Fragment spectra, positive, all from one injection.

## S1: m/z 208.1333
strong (>30%): 208.134 [C12H18NO2+ (precursor)]
medium (5-30%): 103.054 [C8H7+] 107.049 [C7H7O+] 131.049 [C9H7O+ (loss of C3H11NO)] 149.060 [C9H9O2+ (loss of C3H9N)]
weak (<5%): 79.054 [C6H7+] 85.029 [C4H5O2+] 99.044 [C5H7O2+] 162.091 [C10H12NO+ (loss of C2H6O)] 180.100 190.049 190.085 190.121 193.096
The ion is C12H18NO2+. It comes off at 1.6 min.

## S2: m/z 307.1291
strong (>30%): 307.130 [C15H19N2O5+ (precursor)]
medium (5-30%): 289.119 [C15H17N2O4+ (loss of H2O)]
weak (<5%): 83.049 [C5H7O+] 85.028 [C4H5O2+] 87.044 [C4H7O2+] 88.076 [C4H10NO+] 95.049 [C6H7O+] 110.060 [C6H8NO+] 111.044 [C6H7O2+] 124.076 [C7H10NO+] 125.060 [C7H9O2+] 137.060 [C8H9O2+] 152.071 [C8H10NO2+] 216.102 [C13H14NO2+ (loss of C2H5NO3)] 226.108 [C11H16NO4+ (loss of C4H3NO)] 243.113 [C14H15N2O2+ (loss of CH2O2 + H2O)] 245.092 [C13H13N2O3+ (loss of C2H6O2)] 245.129 [C14H17N2O2+ (loss of CH2O3)] 247.108 [C13H15N2O3+ (loss of C2H4O2)] 261.089 261.124 [C14H17N2O3+ (loss of CH2O2)] 263.140 [C14H19N2O3+ (loss of CO2)] 271.107 [C15H15N2O3+ (loss of 2 H2O)] 272.089 279.135 [C14H19N2O4+ (loss of CO)] 289.083 289.153 290.106
The ion is C15H19N2O5+. It comes off at 1.4 min.

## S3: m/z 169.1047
strong (>30%): 101.042 [C5H9S+ (loss of C5H8)] 169.105 [C10H17S+ (precursor)]
medium (5-30%): 87.026 [C4H7S+ (loss of C6H10)] 127.058 [C7H11S+ (loss of C3H6)]
weak (<5%): 79.054 [C6H7+ (loss of C4H10S)] 81.070 [C6H9+ (loss of C4H8S)] 93.070 [C7H9+ (loss of C3H8S)] 107.086 [C8H11+ (loss of C2H6S)] 113.042 [C6H9S+ (loss of C4H8)] 115.058 [C6H11S+ (loss of C4H6)] 135.117 [C10H15+ (loss of H2S)]
The ion is C10H17S+. It comes off at 1.4 min.

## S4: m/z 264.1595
strong (>30%): 264.160 [C15H22NO3+ (precursor)]
medium (5-30%): 196.097 [C10H14NO3+ (loss of C5H8)]
weak (<5%): 82.065 [C5H8N+] 83.049 [C5H7O+] 84.081 [C5H10N+] 110.060 [C6H8NO+] 111.044 [C6H7O2+] 112.076 [C6H10NO+] 127.039 [C6H7O3+] 137.023 [C7H5O3+] 169.050 178.087 [C10H12NO2+ (loss of C5H10O)] 180.138 [C11H18NO+ (loss of C4H4O2)] 181.146 190.086 [C11H12NO2+ (loss of C4H10O)] 200.107 [C13H14NO+ (loss of C2H8O2)] 202.123 [C13H16NO+ (loss of C2H6O2)] 204.100 211.060 214.108 218.117 [C13H16NO2+ (loss of C2H6O)] 220.133 [C13H18NO2+ (loss of C2H4O)] 229.071 232.118 236.128 [C13H18NO3+ (loss of C2H4)] 246.112 246.150 247.108
The ion is C15H22NO3+. It comes off at 1.5 min.

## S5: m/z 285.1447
strong (>30%): 285.145 [C13H21N2O5+ (precursor)]
medium (5-30%): 197.092 [C9H13N2O3+ (loss of C4H8O2)] 226.131 [C11H18N2O3+•] 239.103 [C11H15N2O4+ (loss of C2H6O)] 241.082 [C10H13N2O5+ (loss of C3H8)] 245.114 [C10H17N2O5+ (loss of C3H4)] 270.122 [C12H18N2O5+•]
weak (<5%): 105.037 124.075 [C7H10NO+] 135.080 [C9H11O+] 138.055 [C7H8NO2+] 145.101 [C11H13+] 147.081 [C10H11O+] 154.086 [C8H12NO2+] 178.086 [C10H12NO2+] 181.097 [C9H13N2O2+] 186.099 195.113 [C10H15N2O2+ (loss of C3H6O3)] 208.097 [C11H14NO3+ (loss of C2H7NO2)] 222.076 [C11H12NO4+ (loss of C2H9NO)] 225.088 [C10H13N2O4+ (loss of C3H8O)] 239.140 [C12H19N2O3+ (loss of CH2O2)] 240.086 [C11H14NO5+ (loss of C2H7N)] 267.100 267.134 [C13H19N2O4+ (loss of H2O)] 268.082 268.119 [C13H18NO5+ (loss of NH3)] 281.186
C13H21N2O5+; most likely C13H20N2O5 as [M+H]+. No structure assigned. Class: Carboxylic acids and derivatives. It comes off at 1.3 min.
Possible structures for C13H20N2O5 [M+H]+ (probability): Palythene, CC=CNC1=C(OC)C(=NCC(=O)O)CC(O)(CO)C1: 0.22; none of these: 0.78

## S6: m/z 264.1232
strong (>30%): 264.124 [C14H18NO4+ (precursor)]
medium (5-30%): 181.146 196.097 [C10H14NO3+ (loss of C4H4O)] 218.118 [C13H16NO2+ (loss of CH2O2)] 246.112 [C14H16NO3+ (loss of H2O)]
weak (<5%): 82.065 [C5H8N+] 83.049 [C5H7O+] 85.029 [C4H5O2+] 111.044 [C6H7O2+] 125.060 [C7H9O2+] 127.039 [C6H7O3+] 128.071 [C6H10NO2+] 142.087 [C7H12NO2+] 150.128 [C10H16N+] 160.112 [C11H14N+] 169.050 [C8H9O4+ (loss of C6H9N)] 178.086 [C10H12NO2+ (loss of C4H6O2)] 180.138 [C11H18NO+ (loss of C3O3)] 200.107 [C13H14NO+ (loss of CH2O2 + H2O)] 202.123 [C13H16NO+ (loss of CH2O3)] 204.102 [C12H14NO2+ (loss of C2H4O2)] 214.108 [C10H16NO4+ (loss of C4H2)] 220.133 [C13H18NO2+ (loss of CO2)] 232.096 [C13H14NO3+ (loss of CH4O)] 232.118 236.129 [C13H18NO3+ (loss of CO)] 246.077 246.152
The ion is C14H18NO4+. It comes off at 1.7 min.

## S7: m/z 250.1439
strong (>30%): 250.144 [C14H20NO3+ (precursor)]
medium (5-30%): 124.076 [C7H10NO+] 140.071 [C7H10NO2+] 218.102 232.097
weak (<5%): 98.060 [C5H8NO+] 99.044 [C5H7O2+] 111.044 [C6H7O2+] 113.060 [C6H9O2+] 118.050 [C4H8NO3+] 126.055 [C6H8NO2+] 138.055 [C7H8NO2+] 141.055 [C7H9O3+] 150.055 [C8H8NO2+] 155.070 [C8H11O3+ (loss of C6H9N)] 158.081 [C7H12NO3+ (loss of C7H8)] 168.066 [C8H10NO3+ (loss of C6H10)] 172.097 [C8H14NO3+ (loss of C6H6)] 176.107 [C11H14NO+ (loss of C3H6O2)] 182.081 [C9H12NO3+ (loss of C5H8)] 188.126 190.123 [C12H16NO+ (loss of C2H4O2)] 200.092 204.102 [C12H14NO2+ (loss of C2H6O)] 204.139 [C13H18NO+ (loss of CH2O2)] 206.117 232.117 232.136
The ion is C14H20NO3+. It comes off at 1.4 min.

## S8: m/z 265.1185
strong (>30%): 265.120 [C13H17N2O4+ (precursor)]
medium (5-30%): 219.114 [C12H15N2O2+ (loss of CH2O2)] 247.108 [C13H15N2O3+ (loss of H2O)]
weak (<5%): 107.086 [C8H11+] 110.060 [C6H8NO+] 173.108 [C11H13N2+ (loss of C2H4O4)] 174.115 175.123 [C11H15N2+ (loss of C2H2O4)] 176.107 [C11H14NO+ (loss of C2H3NO3)] 177.103 [C10H13N2O+ (loss of C3H4O3)] 179.082 [C9H11N2O2+ (loss of C4H6O2)] 188.091 [C8H14NO4+ (loss of C5H3N)] 191.118 [C11H15N2O+ (loss of C2H2O3)] 196.097 [C10H14NO3+ (loss of C3H3NO)] 197.100 201.103 [C12H13N2O+ (loss of CH2O2 + H2O)] 203.118 [C12H15N2O+ (loss of CH2O3)] 205.099 220.097 [C12H14NO3+ (loss of CH3NO)] 220.117 221.093 [C11H13N2O3+ (loss of C2H4O)] 221.129 [C12H17N2O2+ (loss of CO2)] 229.098 [C13H13N2O2+ (loss of 2 H2O)] 237.124 [C12H17N2O3+ (loss of CO)] 247.073 247.144 248.092 [C13H14NO4+ (loss of NH3)] 248.128
The ion is C13H17N2O4+. It comes off at 1.7 min.

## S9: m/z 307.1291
strong (>30%): 307.130 [C15H19N2O5+ (precursor)]
medium (5-30%): 245.128 [C14H17N2O2+ (loss of CH2O3)] 289.118 [C15H17N2O4+ (loss of H2O)]
weak (<5%): 83.049 [C5H7O+] 85.029 [C4H5O2+] 110.060 [C6H8NO+] 111.044 [C6H7O2+] 125.060 [C7H9O2+] 126.055 [C6H8NO2+] 138.055 [C7H8NO2+] 152.071 [C8H10NO2+] 173.096 [C12H13O+] 201.104 217.098 [C12H13N2O2+ (loss of C3H6O3)] 219.113 [C12H15N2O2+ (loss of C3H4O3)] 243.112 [C14H15N2O2+ (loss of CH2O2 + H2O)] 244.096 [C14H14NO3+ (loss of CH5NO2)] 247.108 [C13H15N2O3+ (loss of C2H4O2)] 261.087 [C13H13N2O4+ (loss of C2H6O)] 261.123 [C14H17N2O3+ (loss of CH2O2)] 263.139 [C14H19N2O3+ (loss of CO2)] 263.181 271.108 [C15H15N2O3+ (loss of 2 H2O)] 272.089 279.134 [C14H19N2O4+ (loss of CO)] 289.082 289.153 290.104
The ion is C15H19N2O5+. It comes off at 1.6 min.

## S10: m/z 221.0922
strong (>30%): 158.060 [C10H8NO+ (loss of CH5NO2)] 175.087 [C10H11N2O+ (loss of CH2O2)] 203.082 [C11H11N2O2+ (loss of H2O)] 221.093 [C11H13N2O3+ (precursor)]
medium (5-30%): 130.065 [C9H8N+ (loss of C2H5NO3)] 132.045 [C8H6NO+ (loss of C3H7NO2)] 157.076 [C10H9N2+ (loss of CH2O2 + H2O)] 177.102 [C10H13N2O+ (loss of CO2)] 203.119
weak (<5%): 204.066 [C11H10NO3+ (loss of NH3)]
The ion is C11H13N2O3+. It comes off at 1.6 min.

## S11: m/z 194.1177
strong (>30%): 194.118 [C11H16NO2+ (precursor)]
medium (5-30%): 108.081 [C7H10N+ (loss of C4H6O2)] 150.092 [C9H12NO+ (loss of C2H4O)] 151.076 [C9H11O2+ (loss of C2H5N)]
weak (<5%): 79.055 [C6H7+] 105.070 [C8H9+ (loss of C3H7NO2)] 106.065 [C7H8N+ (loss of C4H8O2)] 107.049 [C7H7O+ (loss of C4H9NO)] 107.086 [C8H11+ (loss of C3H5NO2)] 108.045 [C6H6NO+ (loss of C5H10O)] 121.089 [C8H11N+•] 122.097 [C8H12N+ (loss of C3H4O2)] 132.081 [C9H10N+ (loss of C2H6O2)] 133.065 [C9H9O+ (loss of C2H7NO)] 134.097 [C9H12N+ (loss of C2H4O2)] 135.044 [C8H7O2+ (loss of C3H9N)] 135.081 [C9H11O+ (loss of C2H5NO)] 147.117 148.076 [C9H10NO+ (loss of C2H6O)] 148.112 [C10H14N+ (loss of CH2O2)] 150.055 [C8H8NO2+ (loss of C3H8)] 162.091 [C10H12NO+ (loss of CH4O)] 165.091 [C10H13O2+ (loss of CH3N)] 166.087 [C9H12NO2+ (loss of C2H4)] 166.123 [C10H16NO+ (loss of CO)] 176.071 176.107 [C11H14NO+ (loss of H2O)] 177.090
The ion is C11H16NO2+. It comes off at 1.4 min.

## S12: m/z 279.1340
strong (>30%): 279.136 [C14H19N2O4+ (precursor)]
medium (5-30%): 127.039 [C6H7O3+] 149.024 [C8H5O3+] 202.108 [C9H16NO4+ (loss of C5H3N)] 215.139 261.087 261.124 [C14H17N2O3+ (loss of H2O)]
weak (<5%): 75.044 [C3H7O2+] 84.045 [C4H6NO+] 99.044 [C5H7O2+] 110.060 [C6H8NO+] 111.044 [C6H7O2+] 125.060 [C7H9O2+] 126.055 [C6H8NO2+] 140.071 [C7H10NO2+] 143.070 [C7H11O3+] 152.071 [C8H10NO2+] 157.086 [C8H13O3+] 216.123 217.098 [C12H13N2O2+ (loss of C2H6O2)] 217.134 [C13H17N2O+ (loss of CH2O3)] 233.092 [C12H13N2O3+ (loss of C2H6O)] 233.131 234.113 [C13H16NO3+ (loss of CH3NO)] 234.134 235.108 [C12H15N2O3+ (loss of C2H4O)] 235.143 262.107 [C14H16NO4+ (loss of NH3)]
The ion is C14H19N2O4+. It comes off at 1.4 min.

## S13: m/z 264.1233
strong (>30%): 264.124 [C14H18NO4+ (precursor)]
medium (5-30%): 144.066 [C6H10NO3+] 196.097 [C10H14NO3+ (loss of C4H4O)] 246.112 [C14H16NO3+ (loss of H2O)]
weak (<5%): 83.050 [C5H7O+] 98.060 [C5H8NO+] 110.060 [C6H8NO+] 111.044 [C6H7O2+] 125.060 [C7H9O2+] 127.039 [C6H7O3+] 128.071 [C6H10NO2+] 140.071 [C7H10NO2+] 142.086 [C7H12NO2+] 180.138 [C11H18NO+ (loss of C3O3)] 181.146 190.071 190.087 [C11H12NO2+ (loss of C3H6O2)] 200.108 [C13H14NO+ (loss of CH2O2 + H2O)] 202.123 [C13H16NO+ (loss of CH2O3)] 204.101 [C12H14NO2+ (loss of C2H4O2)] 214.107 218.117 [C13H16NO2+ (loss of CH2O2)] 220.133 [C13H18NO2+ (loss of CO2)] 229.071 232.097 [C13H14NO3+ (loss of CH4O)] 232.118 246.153 247.108
The ion is C14H18NO4+. It comes off at 1.4 min.

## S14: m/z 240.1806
strong (>30%): 89.060 [C4H9O2+] 133.086 195.123 [C8H19O5+ (loss of C2H7N)]
medium (5-30%): 99.044 [C5H7O2+] 103.039 [C4H7O3+] 173.081 177.112 [C8H17O4+ (loss of C2H9NO)] 222.076 222.110
weak (<5%): 151.097 [C6H15O4+ (loss of C4H11NO)] 159.065 222.148 223.109
C10H26NO5+; most likely C10H22O5 as [M+NH4]+. No structure assigned. Class: Organooxygen compounds. It comes off at 1.7 min.
Possible structures for C10H22O5 [M+NH4]+ (probability): 3,6,9,12-Tetraoxatetradecan-1-ol, CCOCCOCCOCCOCCO: 0.43; none of these: 0.57

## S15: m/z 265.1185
strong (>30%): 265.120 [C13H17N2O4+ (precursor)]
medium (5-30%): 126.055 [C6H8NO2+] 188.092 [C8H14NO4+ (loss of C5H3N)] 219.114 247.108 [C13H15N2O3+ (loss of H2O)]
weak (<5%): 84.044 [C4H6NO+] 87.044 [C4H7O2+] 107.086 [C8H11+] 111.044 [C6H7O2+] 170.081 [C8H12NO3+ (loss of C5H5NO)] 173.107 [C11H13N2+ (loss of C2H4O4)] 177.102 [C10H13N2O+ (loss of C3H4O3)] 191.118 [C11H15N2O+ (loss of C2H2O3)] 196.097 [C10H14NO3+ (loss of C3H3NO)] 197.100 201.102 [C12H13N2O+ (loss of CH2O2 + H2O)] 202.086 [C12H12NO2+ (loss of CH5NO2)] 203.118 [C12H15N2O+ (loss of CH2O3)] 205.099 220.097 [C12H14NO3+ (loss of CH3NO)] 220.117 221.092 [C11H13N2O3+ (loss of C2H4O)] 221.128 [C12H17N2O2+ (loss of CO2)] 229.098 [C13H13N2O2+ (loss of 2 H2O)] 237.124 [C12H17N2O3+ (loss of CO)] 247.073 247.146 248.091 [C13H14NO4+ (loss of NH3)]
The ion is C13H17N2O4+. It comes off at 1.6 min.

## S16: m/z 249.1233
strong (>30%): 187.123 [C12H15N2+ (loss of CH2O3)] 249.124 [C13H17N2O3+ (precursor)]
medium (5-30%): 127.075 [C7H11O2+] 144.081 [C10H10N+] 158.096 [C11H12N+ (loss of C2H5NO3)] 172.099 [C11H12N2+•] 202.086 [C12H12NO2+ (loss of CH5NO)] 213.102 [C13H13N2O+ (loss of 2 H2O)] 231.113 [C13H15N2O2+ (loss of H2O)]
weak (<5%): 144.066 [C6H10NO3+] 150.058 160.076 [C10H10NO+ (loss of C3H7NO2)] 161.070 [C9H9N2O+ (loss of C4H8O2)] 170.097 [C12H12N+ (loss of CH5NO3)] 203.081 [C11H11N2O2+ (loss of C2H6O)] 203.120 204.102 [C12H14NO2+ (loss of CH3NO)] 205.134 [C12H17N2O+ (loss of CO2)] 230.946 231.079 231.149 232.097 [C13H14NO3+ (loss of NH3)] 232.133
The ion is C13H17N2O3+. It comes off at 1.6 min.

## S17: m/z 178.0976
strong (>30%): 136.076 [C8H10NO+ (loss of CH2N2)] 178.098 [C9H12N3O+ (precursor)]
medium (5-30%): 85.029 87.044 119.049 [C8H7O+ (loss of CH5N3)] 161.069
weak (<5%): 83.049 [C5H7O+ (loss of C4H5N3)] 91.054 [C7H7+ (loss of C2H5N3O)] 99.044 101.060 160.076
The ion is C9H12N3O+. It comes off at 1.3 min.

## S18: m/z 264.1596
strong (>30%): 144.066 [C6H10NO3+] 264.160 [C15H22NO3+ (precursor)]
medium (5-30%): 190.071 196.097 [C10H14NO3+ (loss of C5H8)] 246.113
The ion is C15H22NO3+. It comes off at 1.4 min.

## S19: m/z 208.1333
strong (>30%): 208.134 [C12H18NO2+ (precursor)]
medium (5-30%): 103.054 [C8H7+] 107.049 [C7H7O+] 131.049 [C9H7O+ (loss of C3H11NO)] 149.060 [C9H9O2+ (loss of C3H9N)] 162.091 [C10H12NO+ (loss of C2H6O)] 190.085
weak (<5%): 79.054 [C6H7+] 85.029 [C4H5O2+] 87.044 [C4H7O2+] 95.049 [C6H7O+] 97.029 [C5H5O2+] 99.044 [C5H7O2+] 113.060 [C6H9O2+ (loss of C6H9N)] 127.039 127.075 [C7H11O2+ (loss of C5H7N)] 141.055 148.076 [C9H10NO+ (loss of C3H8O)] 159.065 166.086 [C9H12NO2+ (loss of C3H6)] 173.081 177.066 180.066 180.101 190.050 190.122 [C12H16NO+ (loss of H2O)] 191.091 195.077
The ion is C12H18NO2+. It comes off at 1.4 min.

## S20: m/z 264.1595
strong (>30%): 264.160 [C15H22NO3+ (precursor)]
medium (5-30%): 196.097 [C10H14NO3+ (loss of C5H8)] 246.112
weak (<5%): 83.049 [C5H7O+] 84.045 [C4H6NO+] 98.060 [C5H8NO+] 110.060 [C6H8NO+] 111.044 [C6H7O2+] 125.060 [C7H9O2+] 128.071 [C6H10NO2+] 140.071 [C7H10NO2+] 142.086 [C7H12NO2+] 144.065 [C6H10NO3+] 160.112 [C11H14N+] 169.050 180.138 [C11H18NO+ (loss of C4H4O2)] 181.147 200.107 [C13H14NO+ (loss of C2H8O2)] 202.123 [C13H16NO+ (loss of C2H6O2)] 204.102 [C12H14NO2+ (loss of C3H8O)] 214.108 218.118 [C13H16NO2+ (loss of C2H6O)] 220.133 [C13H18NO2+ (loss of C2H4O)] 228.123 232.118 236.129 [C13H18NO3+ (loss of C2H4)] 246.153 247.109
The ion is C15H22NO3+. It comes off at 1.5 min.

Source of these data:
Source given for the study: Ocean Environmental Samples
Acquired on: Q Exactive
Run details: method: Q Exactive
Title: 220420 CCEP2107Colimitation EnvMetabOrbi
Keywords: Ocean
